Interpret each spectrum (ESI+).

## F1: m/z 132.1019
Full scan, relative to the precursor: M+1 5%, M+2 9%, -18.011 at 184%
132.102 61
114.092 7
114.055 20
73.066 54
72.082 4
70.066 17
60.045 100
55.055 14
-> Ion C6H14NO2+, likely [M+H]+ of C6H13NO2; structure open. Estimated probability 0.90. Retention 154 s. Energy setting: 35.

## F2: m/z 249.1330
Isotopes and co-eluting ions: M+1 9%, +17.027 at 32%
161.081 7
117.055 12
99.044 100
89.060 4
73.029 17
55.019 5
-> Main product ions: 99.044 C5H7O2+, 73.029 C3H5O2+. Composition C11H21O6+; not identified further. Estimated probability 0.99. Retention 147 s. Energy setting: 35.

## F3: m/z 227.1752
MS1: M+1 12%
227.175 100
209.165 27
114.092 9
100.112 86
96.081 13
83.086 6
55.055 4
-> Composition C12H23N2O2+; not identified further. Estimated probability 0.99. Retention 144 s. Energy setting: 35.

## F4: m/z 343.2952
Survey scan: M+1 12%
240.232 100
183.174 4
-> Level 2: Lauramidopropyl betaine | C19H38N2O3 | [M+H]+ | CCCCCCCCCCCC(=O)NCCC[N+](C)(C)CC(=O)[O-] Branching and double-bond position are not determined by this spectrum. Retention 187 s. Energy setting: 35.

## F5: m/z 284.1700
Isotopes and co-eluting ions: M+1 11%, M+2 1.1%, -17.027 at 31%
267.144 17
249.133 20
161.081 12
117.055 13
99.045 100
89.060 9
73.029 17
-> Composition C11H26NO7+; not identified further. Estimated probability 1.00. Retention 145 s. Energy setting: 35.

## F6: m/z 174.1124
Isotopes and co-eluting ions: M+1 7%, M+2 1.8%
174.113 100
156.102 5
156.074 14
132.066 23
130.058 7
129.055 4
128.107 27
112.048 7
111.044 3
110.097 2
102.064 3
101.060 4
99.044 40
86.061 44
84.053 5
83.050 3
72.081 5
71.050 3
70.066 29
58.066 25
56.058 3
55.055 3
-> Peaks explained: 128.107 C7H14NO+, 99.044 C5H7O2+, 86.061 C4H8NO+, 70.066 C4H8N+. Composition C8H16NO3+; not identified further. Estimated probability 0.99. Retention 186 s. Energy setting: 35.

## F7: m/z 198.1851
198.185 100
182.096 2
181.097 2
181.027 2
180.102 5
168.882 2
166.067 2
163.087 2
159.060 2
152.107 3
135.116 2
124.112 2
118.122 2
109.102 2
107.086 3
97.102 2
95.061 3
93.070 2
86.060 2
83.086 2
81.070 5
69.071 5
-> Fragment formulas: 81.070 C6H9+, 69.071 C5H9+. Composition C12H24NO+; not identified further. Estimated probability 0.95. Retention 152 s. Energy setting: 35.
Ranked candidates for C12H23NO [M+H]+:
Azacyclotridecan-2-one, O=C1CCCCCCCCCCCN1: 0.39
4-(2,2,3-trimethylcyclopentyl)butanamide, CC1CCC(CCCC(N)=O)C1(C)C: 0.04
4-(dimethylamino)-3,7,7-trimethylbicyclo[4.1.0]heptan-3-ol, CN(C)C1CC2C(CC1(C)O)C2(C)C: 0.03
something else: 0.54

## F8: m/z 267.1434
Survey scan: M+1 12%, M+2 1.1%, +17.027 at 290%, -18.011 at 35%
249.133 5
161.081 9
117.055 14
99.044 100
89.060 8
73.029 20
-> Composition C11H23O7+; not identified further. Estimated probability 1.00. Retention 146 s. Energy setting: 35.

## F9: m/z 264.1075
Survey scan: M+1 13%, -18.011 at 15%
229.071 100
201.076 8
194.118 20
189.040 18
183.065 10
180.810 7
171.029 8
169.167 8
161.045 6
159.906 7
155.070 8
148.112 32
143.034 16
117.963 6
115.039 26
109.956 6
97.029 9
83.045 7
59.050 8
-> Ion C10H18NO7+, likely [M+NH4]+ of C10H14O7; structure open. Estimated probability 0.90. Retention 184 s. Energy setting: 35.

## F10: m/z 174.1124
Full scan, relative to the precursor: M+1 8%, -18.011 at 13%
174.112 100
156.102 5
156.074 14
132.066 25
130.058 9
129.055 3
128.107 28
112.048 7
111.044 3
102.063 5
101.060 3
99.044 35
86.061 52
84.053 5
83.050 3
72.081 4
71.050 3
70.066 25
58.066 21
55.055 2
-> Composition C8H16NO3+; not identified further. Estimated probability 0.99. Retention 151 s. Energy setting: 35.

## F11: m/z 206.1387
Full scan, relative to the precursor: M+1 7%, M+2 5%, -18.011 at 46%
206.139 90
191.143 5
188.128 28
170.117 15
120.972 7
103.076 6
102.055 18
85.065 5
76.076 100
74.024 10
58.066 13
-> Putatively Dexpanthenol (C9H19NO4, [M+H]+): CC(C)(CO)C(O)C(=O)NCCCO. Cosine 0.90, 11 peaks. Retention 149 s. Energy setting: 35.

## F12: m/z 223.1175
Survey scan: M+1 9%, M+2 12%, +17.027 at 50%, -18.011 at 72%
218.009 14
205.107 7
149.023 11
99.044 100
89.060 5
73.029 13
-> Ion C9H19O6+, likely [M+H]+ of C9H18O6; structure open. Estimated probability 0.98. Retention 243 s. Energy setting: 35.
Ranked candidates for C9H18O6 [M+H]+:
O=C(CCOCCOCCO)OCCO (in silico): 0.07
O=C(CCO)OCCOCCOCCO (in silico): 0.07
2-[1,1-bis(2-hydroxyethoxy)prop-1-en-2-yloxy]ethanol, CC(OCCO)=C(OCCO)OCCO: 0.05
something else: 0.81

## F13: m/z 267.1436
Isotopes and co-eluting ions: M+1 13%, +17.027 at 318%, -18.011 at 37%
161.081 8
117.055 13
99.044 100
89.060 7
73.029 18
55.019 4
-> Composition C11H23O7+; not identified further. Estimated probability 1.00. Retention 195 s. Energy setting: 35.

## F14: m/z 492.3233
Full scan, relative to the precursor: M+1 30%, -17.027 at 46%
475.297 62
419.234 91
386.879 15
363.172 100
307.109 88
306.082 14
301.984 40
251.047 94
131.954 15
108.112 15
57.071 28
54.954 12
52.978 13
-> Ion C28H47NO4P+, likely [M+NH4]+ of C28H43O4P; structure open. Class: Organic phosphoric acids and derivatives. Estimated probability 0.92. Retention 231 s. Energy setting: 35.
Ranked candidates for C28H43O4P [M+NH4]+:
bis(2,4-ditert-butylphenyl) hydrogen phosphate, CC(C)(C)c1ccc(OP(=O)(O)Oc2ccc(C(C)(C)C)cc2C(C)(C)C)c(C(C)(C)C)c1: 0.53
bis(2,6-ditert-butylphenyl) hydrogen phosphate, CC(C)(C)c1cccc(C(C)(C)C)c1OP(=O)(O)Oc1c(C(C)(C)C)cccc1C(C)(C)C: 0.04
bis(3,5-ditert-butylphenyl) hydrogen phosphate, CC(C)(C)c1cc(OP(=O)(O)Oc2cc(C(C)(C)C)cc(C(C)(C)C)c2)cc(C(C)(C)C)c1: 0.03
something else: 0.40

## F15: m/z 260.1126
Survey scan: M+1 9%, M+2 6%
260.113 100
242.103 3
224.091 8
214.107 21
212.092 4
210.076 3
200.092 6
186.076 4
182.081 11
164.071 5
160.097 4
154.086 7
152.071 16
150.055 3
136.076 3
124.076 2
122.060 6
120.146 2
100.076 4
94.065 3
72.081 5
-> Ion C11H18NO6+, likely [M+H]+ of C11H17NO6; structure open. Estimated probability 0.95. Retention 161 s. Energy setting: 35.

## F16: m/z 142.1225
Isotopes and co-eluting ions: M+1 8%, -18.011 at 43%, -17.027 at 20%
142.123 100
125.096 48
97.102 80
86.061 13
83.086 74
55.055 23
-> Composition C8H16NO+; not identified further. Estimated probability 0.99. Retention 237 s. Energy setting: 35.

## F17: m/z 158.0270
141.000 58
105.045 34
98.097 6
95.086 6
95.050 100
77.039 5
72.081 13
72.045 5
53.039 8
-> Fragment formulas: 141.000 C6H5O2S+, 95.050 C6H7O+. Composition C6H8NO2S+; not identified further. Estimated probability 1.00. Retention 149 s. Energy setting: 35.

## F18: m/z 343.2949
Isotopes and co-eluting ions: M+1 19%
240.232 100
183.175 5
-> Putatively Lauramidopropyl betaine (C19H39N2O3, [M]+): CCCCCCCCCCCC(=O)NCCC[N+](C)(C)CC(=O)O Branching and double-bond position are not determined by this spectrum. Retention 240 s. Energy setting: 35.

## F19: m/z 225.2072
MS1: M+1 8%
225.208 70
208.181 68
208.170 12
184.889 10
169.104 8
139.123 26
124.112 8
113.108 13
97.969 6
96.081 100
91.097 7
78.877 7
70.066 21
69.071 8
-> Assigned ions: 208.181 C12H22N3+, 139.123 C8H15N2+, 96.081 C6H10N+. Ion C12H25N4+, likely [M+H]+ of C12H24N4; structure open. Estimated probability 0.91. Retention 220 s. Energy setting: 35.
Ranked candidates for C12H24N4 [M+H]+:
CC1CC2NC(C)NC3NC(C)CC(N1)C23: 0.14
5,12-dimethyl-1,4,8,11-tetrazacyclotetradeca-4,11-diene, CC1=NCCNCCC(C)=NCCNCC1: 0.10
CC1CC2NC(C)CC3NC(C)CC(N1)N32: 0.04
something else: 0.72

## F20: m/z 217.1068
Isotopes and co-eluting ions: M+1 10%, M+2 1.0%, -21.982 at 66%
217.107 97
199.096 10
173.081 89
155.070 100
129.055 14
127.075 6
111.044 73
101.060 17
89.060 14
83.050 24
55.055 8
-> Composition C10H17O5+; not identified further. Estimated probability 0.99. Retention 144 s. Energy setting: 35.

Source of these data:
MS platform: Q Exactive
Preparation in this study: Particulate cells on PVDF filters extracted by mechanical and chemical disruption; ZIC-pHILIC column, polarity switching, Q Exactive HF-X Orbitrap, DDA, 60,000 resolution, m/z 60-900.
Sample metadata: dose: 90 nM; latitude and longitude as deposited: 48.15 N, 123.01 W; setting: Puget Sound seawater, 8 m depth, summer; treatment: 13C7,15N-labelled homarine; method: HILIC positive mode DDA; material: marine particulate matter on filter; time: 6 hours
Title: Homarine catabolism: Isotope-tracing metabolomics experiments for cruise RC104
